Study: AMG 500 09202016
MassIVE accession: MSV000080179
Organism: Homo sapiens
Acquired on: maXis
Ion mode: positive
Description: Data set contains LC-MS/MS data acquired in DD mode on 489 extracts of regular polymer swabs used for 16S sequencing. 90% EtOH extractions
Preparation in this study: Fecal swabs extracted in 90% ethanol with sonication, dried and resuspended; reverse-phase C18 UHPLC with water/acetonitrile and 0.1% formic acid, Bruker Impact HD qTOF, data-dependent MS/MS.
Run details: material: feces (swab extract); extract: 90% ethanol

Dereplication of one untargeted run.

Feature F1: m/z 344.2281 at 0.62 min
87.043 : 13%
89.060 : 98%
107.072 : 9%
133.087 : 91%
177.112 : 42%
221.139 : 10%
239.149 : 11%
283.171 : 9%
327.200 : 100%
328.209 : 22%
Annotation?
heptaethylene glycol, OCCOCCOCCOCCOCCOCCOCCO or a close isomer (C14H30O8, [M+NH4]+). Class: Organooxygen compounds.
Peaks: 87.043: C4H7O2+; 89.060: C4H9O2+; 177.112: C8H17O4+; 239.149: C10H23O6+; 327.200: C14H31O8+ (loss of NH3)
Structure candidates for C14H30O8 [M+NH4]+, most likely first: heptaethylene glycol, OCCOCCOCCOCCOCCOCCOCCO (46%); none of these (54%)

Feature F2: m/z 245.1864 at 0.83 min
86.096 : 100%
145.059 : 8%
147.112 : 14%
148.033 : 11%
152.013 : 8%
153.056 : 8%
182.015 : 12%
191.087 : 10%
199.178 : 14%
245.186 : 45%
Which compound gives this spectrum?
Composition C12H25N2O3+; not identified further. Class: Carboxylic acids and derivatives.
Peaks: 86.096: C5H12N+; 147.112: C6H15N2O2+ (loss of C6H10O); 245.186: C12H25N2O3+ precursor
Structure candidates for C12H24N2O3 [M+H]+, most likely first: Leucylleucine, CC(C)CC(N)C(=O)NC(CC(C)C)C(=O)O (22%); H-Leu-Ile-OH, CCC(C)C(NC(=O)C(N)CC(C)C)C(=O)O (11%); H-Ile-Leu-OH, CCC(C)C(N)C(=O)NC(CC(C)C)C(=O)O (4%); none of these (63%)

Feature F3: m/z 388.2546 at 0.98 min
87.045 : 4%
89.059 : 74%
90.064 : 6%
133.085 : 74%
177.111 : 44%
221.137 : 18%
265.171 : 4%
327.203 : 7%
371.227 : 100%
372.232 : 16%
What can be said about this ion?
C16H34O9, seen as [M+NH4]+; assigned to Octaethylene glycol, OCCOCCOCCOCCOCCOCCOCCOCCO. Class: Organooxygen compounds.
Peaks: 89.059: C4H9O2+ (piece *CCOCCO); 133.085: C6H13O3+ (piece *CCOCCOCCO); 177.111: C8H17O4+ (piece *CCOCCOCCOCCO); 371.227: C16H35O9+ (loss of NH3)
Structure candidates for C16H34O9 [M+NH4]+, most likely first: Octaethylene glycol, OCCOCCOCCOCCOCCOCCOCCOCCO (90%); none of these (10%)

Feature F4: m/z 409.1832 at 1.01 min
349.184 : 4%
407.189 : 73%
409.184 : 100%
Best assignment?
No annotation.

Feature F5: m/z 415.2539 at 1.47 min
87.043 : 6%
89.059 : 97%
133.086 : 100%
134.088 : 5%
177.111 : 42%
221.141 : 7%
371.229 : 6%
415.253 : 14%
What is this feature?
Composition C18H39O10+; not identified further. Class: Organooxygen compounds. May be an in-source fragment.
Peaks: 87.043: C4H7O2+; 89.059: C4H9O2+; 133.086: C6H13O3+; 177.111: C8H17O4+; 415.253: C18H39O10+ precursor

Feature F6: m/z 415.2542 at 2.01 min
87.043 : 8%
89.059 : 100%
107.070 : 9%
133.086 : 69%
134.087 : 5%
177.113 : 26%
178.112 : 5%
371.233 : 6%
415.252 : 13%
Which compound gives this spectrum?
[M+H]+ of C18H38O10. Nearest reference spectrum Nonaethylene glycol, OCCOCCOCCOCCOCCOCCOCCOCCOCCO; the fit is partial, so an isomer is as likely. (Organic oxygen compounds / Organooxygen compounds).
Peaks: 87.043: C4H7O2+; 89.059: C4H9O2+; 107.070: C4H11O3+; 133.086: C6H13O3+; 415.252: C18H39O10+ precursor

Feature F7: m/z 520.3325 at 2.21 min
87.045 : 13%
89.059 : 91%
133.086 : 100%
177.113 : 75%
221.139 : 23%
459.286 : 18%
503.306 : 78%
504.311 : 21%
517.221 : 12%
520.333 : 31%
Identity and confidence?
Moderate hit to undecaethylene glycol, OCCOCCOCCOCCOCCOCCOCCOCCOCCOCCOCCO; C22H46O12 as [M+NH4]+. The formula is firmer than the structure. Compound class: Organic oxygen compounds / Organooxygen compounds.
Peaks: 89.059: C4H9O2+; 133.086: C6H13O3+; 177.113: C8H17O4+; 221.139: C10H21O5+; 503.306: C22H47O12+ (loss of NH3); 520.333: C22H50NO12+ precursor

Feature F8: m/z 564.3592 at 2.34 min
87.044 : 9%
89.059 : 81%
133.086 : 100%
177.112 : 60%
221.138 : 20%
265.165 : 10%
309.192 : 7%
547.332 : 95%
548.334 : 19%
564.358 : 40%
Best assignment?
[M+NH4]+ of C24H50O13. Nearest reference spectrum dodecaethylene glycol, OCCOCCOCCOCCOCCOCCOCCOCCOCCOCCOCCOCCO; the fit is partial, so an isomer is as likely. Compound class: Organic oxygen compounds / Organooxygen compounds.
Peaks: 87.044: C4H7O2+; 89.059: C4H9O2+; 133.086: C6H13O3+; 177.112: C8H17O4+; 221.138: C10H21O5+; 265.165: C12H25O6+; 547.332: C24H51O13+ (loss of NH3); 564.358: C24H54NO13+ precursor

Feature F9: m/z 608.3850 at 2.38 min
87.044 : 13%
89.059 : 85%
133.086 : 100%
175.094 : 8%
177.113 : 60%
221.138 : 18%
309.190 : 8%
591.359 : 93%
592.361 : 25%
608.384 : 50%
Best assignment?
Level 3: C26H54O14 | [M+NH4]+ | HO-PEG13-OH or isomer | C(COCCOCCO)OCCOCCOCCOCCOCCOCCOCCOCCOCCOCCO.
Peaks: 87.044: C4H7O2+; 89.059: C4H9O2+; 133.086: C6H13O3+; 177.113: C8H17O4+; 221.138: C10H21O5+; 309.190: C14H29O7+; 608.384: C26H58NO14+ precursor

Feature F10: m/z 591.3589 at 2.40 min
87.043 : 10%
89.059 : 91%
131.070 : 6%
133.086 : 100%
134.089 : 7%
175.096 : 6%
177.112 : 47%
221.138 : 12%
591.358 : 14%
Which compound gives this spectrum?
Neutral formula C26H54O14 ([M+H]+); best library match HO-PEG13-OH, SMILES OCCOCCOCCOCCOCCOCCOCCOCCOCCOCCOCCOCCOCCO. Stereochemistry is not determined. Co-elutes with F9, which gives this ion as a fragment: possibly formed in the source.
Peaks: 87.043: C4H7O2+; 89.059: C4H9O2+ (piece *CCOCCO); 131.070: C6H11O3+; 133.086: C6H13O3+ (piece *CCOCCOCCO); 175.096: C8H15O4+; 177.112: C8H17O4+ (piece *CCOCCOCCOCCO); 221.138: C10H21O5+ (piece *CCOCCOCCOCCOCCO); 591.358: C26H55O14+ precursor

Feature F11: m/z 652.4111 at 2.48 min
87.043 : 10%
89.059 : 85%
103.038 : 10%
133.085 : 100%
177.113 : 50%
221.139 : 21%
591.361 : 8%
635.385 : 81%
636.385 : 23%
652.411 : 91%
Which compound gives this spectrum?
Formula C28H58O15, ion [M+NH4]+. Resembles HO-PEG14-OH (OCCOCCOCCOCCOCCOCCOCCOCCOCCOCCOCCOCCOCCOCCO) but not peak for peak; possibly an isomer.
Peaks: 87.043: C4H7O2+; 89.059: C4H9O2+; 133.085: C6H13O3+; 177.113: C8H17O4+; 221.139: C10H21O5+; 635.385: C28H59O15+ (loss of NH3); 652.411: C28H62NO15+ precursor

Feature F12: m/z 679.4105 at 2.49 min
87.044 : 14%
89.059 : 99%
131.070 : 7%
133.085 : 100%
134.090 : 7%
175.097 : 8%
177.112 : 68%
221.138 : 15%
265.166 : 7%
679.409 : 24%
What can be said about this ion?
Composition C30H63O16+; not identified further. Class: Organooxygen compounds.
Peaks: 87.044: C4H7O2+; 89.059: C4H9O2+; 131.070: C6H11O3+; 133.085: C6H13O3+; 175.097: C8H15O4+; 177.112: C8H17O4+; 221.138: C10H21O5+; 265.166: C12H25O6+; 679.409: C30H63O16+ precursor

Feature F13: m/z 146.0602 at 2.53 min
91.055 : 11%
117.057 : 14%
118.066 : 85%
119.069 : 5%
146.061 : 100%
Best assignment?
Composition C9H8NO+; not identified further.
Peaks: 91.055: C7H7+ (loss of C2HNO); 117.057: C8H7N+•; 118.066: C8H8N+ (loss of CO); 146.061: C9H8NO+ precursor

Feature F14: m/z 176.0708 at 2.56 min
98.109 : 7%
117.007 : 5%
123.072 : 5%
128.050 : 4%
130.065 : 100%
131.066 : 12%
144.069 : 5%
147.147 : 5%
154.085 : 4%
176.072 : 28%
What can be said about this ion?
Likely formula C10H9NO2 ([M+H]+, ion C10H10NO2+).
Peaks: 128.050: C9H6N+ (loss of CH4O2); 130.065: C9H8N+ (loss of CH2O2); 176.072: C10H10NO2+ precursor

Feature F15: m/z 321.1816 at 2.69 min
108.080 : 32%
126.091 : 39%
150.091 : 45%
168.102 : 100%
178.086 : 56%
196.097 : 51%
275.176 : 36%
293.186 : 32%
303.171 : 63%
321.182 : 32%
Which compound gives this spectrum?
Likely formula C17H24N2O4 ([M+H]+, ion C17H25N2O4+).
Peaks: 108.080: C7H10N+; 126.091: C7H12NO+; 150.091: C9H12NO+; 168.102: C9H14NO2+; 178.086: C10H12NO2+; 196.097: C10H14NO3+; 275.176: C16H23N2O2+ (loss of CH2O2); 293.186: C16H25N2O3+ (loss of CO); 303.171: C17H23N2O3+ (loss of H2O); 321.182: C17H25N2O4+ precursor

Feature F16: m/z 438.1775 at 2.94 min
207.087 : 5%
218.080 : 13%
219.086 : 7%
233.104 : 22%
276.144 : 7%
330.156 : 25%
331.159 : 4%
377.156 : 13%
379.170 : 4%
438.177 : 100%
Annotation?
Likely formula C22H23N5O5 ([M+H]+, ion C22H24N5O5+). Class: Diazinanes.
Peaks: 207.087: C9H11N4O2+; 218.080: C12H12NO3+; 219.086: C10H11N4O2+; 233.104: C11H13N4O2+; 276.144: C13H18N5O2+; 330.156: C16H20N5O3+; 438.177: C22H24N5O5+ precursor
Structure candidates for C22H23N5O5 [M+H]+, most likely first: COc1cc2c(N)nc(N3CCN(C(=O)C4COc5ccccc5O4)CC3)nc2cc1O (21%); COc1cc2nc(N3CCN(C(=O)C4COc5ccccc5O4)CC3)nc(N)c2cc1O (17%); none of these (62%)

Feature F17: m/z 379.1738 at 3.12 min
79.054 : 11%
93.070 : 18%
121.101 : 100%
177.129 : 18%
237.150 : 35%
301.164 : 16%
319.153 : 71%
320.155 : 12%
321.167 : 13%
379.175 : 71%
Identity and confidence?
Likely formula C18H28O7 ([M+Na]+, ion C18H28NaO7+). Class: Carboxylic acids and derivatives.
Peaks: 79.054: C6H7+; 93.070: C7H9+; 121.101: C9H13+; 301.164: C15H25O6+ (loss of C3H3NaO); 321.167: C16H26NaO5+ (loss of C2H2O2); 379.175: C18H28NaO7+ precursor

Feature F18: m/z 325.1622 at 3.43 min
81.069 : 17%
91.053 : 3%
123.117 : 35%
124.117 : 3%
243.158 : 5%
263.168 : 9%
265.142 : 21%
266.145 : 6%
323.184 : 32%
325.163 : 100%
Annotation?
Likely formula C15H26O6 ([M+Na]+, ion C15H26NaO6+).
Peaks: 81.069: C6H9+; 91.053: C7H7+; 123.117: C9H15+; 243.158: C13H23O4+ (loss of C2H3NaO2); 325.163: C15H26NaO6+ precursor
Structure candidates for C15H26O6 [M+Na]+, most likely first: 2,2-bis(acetyloxymethyl)heptyl acetate, CCCCCC(COC(C)=O)(COC(C)=O)COC(C)=O (8%); (3,6-diacetyloxy-2,4-dimethylheptyl) acetate, CC(=O)OCC(C)C(OC(C)=O)C(C)CC(C)OC(C)=O (8%); none of these (84%)

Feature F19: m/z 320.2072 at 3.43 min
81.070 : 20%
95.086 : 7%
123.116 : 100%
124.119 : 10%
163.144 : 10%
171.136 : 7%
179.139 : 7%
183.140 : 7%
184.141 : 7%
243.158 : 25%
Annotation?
Likely formula C15H26O6 ([M+NH4]+, ion C15H30NO6+).
Peaks: 81.070: C6H9+; 95.086: C7H11+; 123.116: C9H15+; 171.136: C10H19O2+; 243.158: C13H23O4+ (loss of C2H7NO2)

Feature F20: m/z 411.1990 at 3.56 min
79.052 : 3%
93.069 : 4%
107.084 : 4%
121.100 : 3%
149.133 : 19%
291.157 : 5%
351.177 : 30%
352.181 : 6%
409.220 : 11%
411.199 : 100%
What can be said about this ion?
Likely formula C19H32O8 ([M+Na]+, ion C19H32NaO8+). Class: Carboxylic acids and derivatives.
Peaks: 107.084: C8H11+; 121.100: C9H13+; 149.133: C11H17+; 291.157: C15H24NaO4+; 351.177: C17H28NaO6+ (loss of C2H4O2); 411.199: C19H32NaO8+ precursor

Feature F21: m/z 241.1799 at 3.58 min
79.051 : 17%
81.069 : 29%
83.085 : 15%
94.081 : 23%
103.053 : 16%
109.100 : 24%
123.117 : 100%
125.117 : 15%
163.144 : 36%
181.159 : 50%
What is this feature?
Composition C14H25O3+; not identified further.
Peaks: 81.069: C6H9+; 83.085: C6H11+; 103.053: C8H7+; 123.117: C9H15+; 181.159: C12H21O+ (loss of C2H4O2)
Structure candidates for C14H24O3 [M+H]+, most likely first: (3,6,7-trimethyl-8-oxonon-5-enyl) acetate, CC(=O)OCCC(C)CC=C(C)C(C)C(C)=O (10%); (5-acetyl-3,6-dimethyloct-6-enyl) acetate, CC=C(C)C(CC(C)CCOC(C)=O)C(C)=O (6%); none of these (84%)

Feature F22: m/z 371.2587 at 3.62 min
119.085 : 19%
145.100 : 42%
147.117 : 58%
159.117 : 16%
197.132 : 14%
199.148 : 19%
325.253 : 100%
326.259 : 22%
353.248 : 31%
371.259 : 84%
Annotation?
Composition C24H35O3+; not identified further. Class: Steroids and steroid derivatives.
Peaks: 119.085: C9H11+; 145.100: C11H13+; 147.117: C11H15+; 159.117: C12H15+; 197.132: C15H17+; 199.148: C15H19+; 325.253: C23H33O+ (loss of CH2O2); 353.248: C24H33O2+ (loss of H2O); 371.259: C24H35O3+ precursor

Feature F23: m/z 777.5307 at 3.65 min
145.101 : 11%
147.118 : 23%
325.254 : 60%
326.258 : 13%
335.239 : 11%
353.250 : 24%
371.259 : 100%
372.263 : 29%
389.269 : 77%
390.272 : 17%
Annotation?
Composition C48H73O8+; not identified further. Class: Steroids and steroid derivatives.
Peaks: 145.101: C11H13+; 147.118: C11H15+; 371.259: C24H35O3+; 389.269: C24H37O4+

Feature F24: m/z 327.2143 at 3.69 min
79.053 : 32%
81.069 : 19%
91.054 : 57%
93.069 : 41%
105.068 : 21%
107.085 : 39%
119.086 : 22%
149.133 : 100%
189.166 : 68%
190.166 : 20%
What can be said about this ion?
Likely formula C18H30O5 ([M+H]+, ion C18H31O5+).
Peaks: 81.069: C6H9+; 91.054: C7H7+; 93.069: C7H9+; 107.085: C8H11+; 119.086: C9H11+; 149.133: C11H17+

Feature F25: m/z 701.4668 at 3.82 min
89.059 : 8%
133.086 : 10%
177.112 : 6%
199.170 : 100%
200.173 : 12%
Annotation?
Composition C34H69O14+; not identified further. Class: Fatty Acyls.
Peaks: 89.059: C4H9O2+; 133.086: C6H13O3+; 177.112: C8H17O4+; 199.170: C12H23O2+

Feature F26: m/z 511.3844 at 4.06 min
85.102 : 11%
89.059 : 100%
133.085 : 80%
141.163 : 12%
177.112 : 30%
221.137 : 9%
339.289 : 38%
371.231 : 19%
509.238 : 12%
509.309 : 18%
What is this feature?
Likely formula C26H54O9 ([M+H]+, ion C26H55O9+). Class: Organooxygen compounds.
Peaks: 85.102: C6H13+; 89.059: C4H9O2+; 133.085: C6H13O3+; 141.163: C10H21+; 177.112: C8H17O4+; 221.137: C10H21O5+
Structure candidates for C26H54O9 [M+H]+, most likely first: CCCCCCCCCCOCCOCCOCCOCCOCCOCCOCCOCCO (30%); CC(C)CCCCCCCOCCOCCOCCOCCOCCOCCOCCOCCO (4%); CCCCCC(CCC)COCCOCCOCCOCCOCCOCCOCCOCCO (4%); none of these (62%)

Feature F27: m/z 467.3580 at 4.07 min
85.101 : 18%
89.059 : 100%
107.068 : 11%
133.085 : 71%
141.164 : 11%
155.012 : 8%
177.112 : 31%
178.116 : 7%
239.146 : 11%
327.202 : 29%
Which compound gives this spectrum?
Likely formula C24H50O8 ([M+H]+, ion C24H51O8+). Class: Organooxygen compounds.
Peaks: 85.101: C6H13+; 89.059: C4H9O2+; 133.085: C6H13O3+; 141.164: C10H21+; 177.112: C8H17O4+; 327.202: C14H31O8+
Structure candidates for C24H50O8 [M+H]+, most likely first: CCCCCCCCCCOCCOCCOCCOCCOCCOCCOCCO (47%); none of these (53%)

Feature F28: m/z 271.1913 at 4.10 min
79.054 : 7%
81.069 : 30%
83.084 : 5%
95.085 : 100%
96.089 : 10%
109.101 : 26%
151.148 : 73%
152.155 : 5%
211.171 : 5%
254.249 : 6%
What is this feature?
Likely formula C15H26O4 ([M+H]+, ion C15H27O4+).
Peaks: 79.054: C6H7+; 81.069: C6H9+; 83.084: C6H11+; 95.085: C7H11+; 109.101: C8H13+; 151.148: C11H19+
Structure candidates for C15H26O4 [M+H]+, most likely first: [(Z)-2-acetyloxyundec-5-enyl] acetate, CCCCCC=CCCC(COC(C)=O)OC(C)=O (8%); CC(=O)OCCC1C(C)(C)CCCC1(C)OC(C)=O (4%); CCCCCC=CCC(CCOC(C)=O)OC(C)=O (in silico) (3%); none of these (85%)

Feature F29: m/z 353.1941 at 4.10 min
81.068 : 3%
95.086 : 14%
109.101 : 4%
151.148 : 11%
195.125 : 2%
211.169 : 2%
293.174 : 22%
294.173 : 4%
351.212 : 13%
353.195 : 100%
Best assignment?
Likely formula C17H30O6 ([M+Na]+, ion C17H30NaO6+).
Peaks: 95.086: C7H11+; 109.101: C8H13+; 151.148: C11H19+; 211.169: C13H23O2+; 293.174: C17H25O4+ (loss of H5NaO2); 353.195: C17H30NaO6+ precursor
Structure candidates for C17H30O6 [M+Na]+, most likely first: (3,7-diacetyloxy-2,8-dimethylnonan-5-yl) acetate, CC(=O)OC(CC(OC(C)=O)C(C)C)CC(OC(C)=O)C(C)C (11%); 2,2-bis(acetyloxymethyl)nonyl acetate, CCCCCCCC(COC(C)=O)(COC(C)=O)COC(C)=O (11%); none of these (78%)

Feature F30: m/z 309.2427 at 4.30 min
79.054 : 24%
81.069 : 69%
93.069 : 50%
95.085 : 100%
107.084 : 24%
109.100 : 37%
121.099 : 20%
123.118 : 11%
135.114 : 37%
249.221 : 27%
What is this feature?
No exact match. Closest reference: Avocadene 2-acetate, C=CCCCCCCCCCCCC(O)CC(CO)OC(C)=O ([M+H-H2O]+ 311.2581), shifted by -2.0157 (-H2). That gives C19H33O3+. Treat the relationship as a lead only.
Peaks: 79.054: C6H7+; 81.069: C6H9+; 93.069: C7H9+; 95.085: C7H11+; 109.100: C8H13+; 249.221: C17H29O+ (loss of C2H4O2)

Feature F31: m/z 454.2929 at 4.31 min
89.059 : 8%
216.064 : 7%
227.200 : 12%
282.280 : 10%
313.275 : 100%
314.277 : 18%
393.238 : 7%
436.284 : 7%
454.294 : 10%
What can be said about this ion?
[M+H]+ of LPE 16:0, C21H44NO7P (rule-based lipid annotation). Branching and the place of the chain on the backbone are not determined.
Peaks: 89.059: C4H9O2+; 216.064: C5H15NO6P+; 227.200: C14H27O2+; 282.280: C18H36NO+; 313.275: C19H37O3+; 393.238: C19H38O6P+ (loss of C2H7NO); 436.284: C21H43NO6P+ (loss of H2O); 454.294: C21H45NO7P+ precursor

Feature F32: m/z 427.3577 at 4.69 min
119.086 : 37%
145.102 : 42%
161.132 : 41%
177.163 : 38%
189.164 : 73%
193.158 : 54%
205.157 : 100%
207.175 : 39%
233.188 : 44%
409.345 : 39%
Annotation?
Likely formula C29H46O2 ([M+H]+, ion C29H47O2+). Class: Prenol lipids.
Peaks: 145.102: C11H13+; 161.132: C12H17+; 177.163: C13H21+; 189.164: C14H21+; 193.158: C13H21O+; 205.157: C14H21O+; 207.175: C14H23O+; 233.188: C16H25O+; 409.345: C29H45O+ (loss of H2O)

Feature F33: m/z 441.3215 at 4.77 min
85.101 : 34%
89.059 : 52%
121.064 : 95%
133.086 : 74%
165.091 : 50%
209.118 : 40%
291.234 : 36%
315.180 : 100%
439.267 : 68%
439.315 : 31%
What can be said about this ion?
Likely formula C25H44O6 ([M+H]+, ion C25H45O6+). Class: Benzene and substituted derivatives.
Peaks: 85.101: C6H13+; 121.064: C8H9O+; 165.091: C10H13O2+; 209.118: C12H17O3+; 315.180: C16H27O6+
Structure candidates for C25H44O6 [M+H]+, most likely first: CCCCCCC(C)(C)c1ccc(OCCOCCOCCOCCOCCO)cc1 (23%); CCCCCCCCCc1ccc(OCCOCCOCCOCCOCCO)cc1 (22%); none of these (55%)

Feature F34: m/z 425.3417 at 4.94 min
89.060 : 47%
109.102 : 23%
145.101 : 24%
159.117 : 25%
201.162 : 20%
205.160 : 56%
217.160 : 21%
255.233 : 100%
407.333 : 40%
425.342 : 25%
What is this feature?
Composition C29H45O2+; not identified further.
Peaks: 109.102: C8H13+; 145.101: C11H13+; 159.117: C12H15+; 205.160: C14H21O+; 255.233: C16H31O2+; 407.333: C29H43O+ (loss of H2O); 425.342: C29H45O2+ precursor

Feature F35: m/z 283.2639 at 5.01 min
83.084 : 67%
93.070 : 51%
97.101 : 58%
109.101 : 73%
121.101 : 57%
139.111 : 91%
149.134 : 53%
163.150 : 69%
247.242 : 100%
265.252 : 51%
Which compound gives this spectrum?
Composition C18H35O2+; not identified further.
Peaks: 83.084: C6H11+; 93.070: C7H9+; 97.101: C7H13+; 109.101: C8H13+; 121.101: C9H13+; 139.111: C9H15O+; 247.242: C18H31+ (loss of 2 H2O); 265.252: C18H33O+ (loss of H2O)

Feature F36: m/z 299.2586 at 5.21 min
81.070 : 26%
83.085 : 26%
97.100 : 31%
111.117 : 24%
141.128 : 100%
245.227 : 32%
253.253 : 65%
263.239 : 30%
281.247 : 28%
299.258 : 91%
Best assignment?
Composition C18H35O3+; not identified further. Class: Fatty Acyls.
Peaks: 81.070: C6H9+; 83.085: C6H11+; 97.100: C7H13+; 111.117: C8H15+; 141.128: C9H17O+; 245.227: C18H29+ (loss of 3 H2O); 253.253: C17H33O+ (loss of CH2O2); 281.247: C18H33O2+ (loss of H2O); 299.258: C18H35O3+ precursor

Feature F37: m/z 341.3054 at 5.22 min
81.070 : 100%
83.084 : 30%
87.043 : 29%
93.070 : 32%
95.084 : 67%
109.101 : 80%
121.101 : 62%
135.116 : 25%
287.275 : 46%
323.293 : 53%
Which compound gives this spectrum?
Likely formula C21H40O3 ([M+H]+, ion C21H41O3+).
Peaks: 81.070: C6H9+; 93.070: C7H9+; 95.084: C7H11+; 109.101: C8H13+; 121.101: C9H13+; 135.116: C10H15+; 323.293: C21H39O2+ (loss of H2O)

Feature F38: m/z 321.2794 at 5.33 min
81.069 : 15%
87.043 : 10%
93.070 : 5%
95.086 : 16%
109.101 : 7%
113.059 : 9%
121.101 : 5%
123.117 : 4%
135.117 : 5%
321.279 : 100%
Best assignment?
Composition C21H37O2+; not identified further.
Peaks: 81.069: C6H9+; 87.043: C4H7O2+; 93.070: C7H9+; 95.086: C7H11+; 109.101: C8H13+; 113.059: C6H9O2+; 121.101: C9H13+; 123.117: C9H15+; 135.117: C10H15+; 321.279: C21H37O2+ precursor
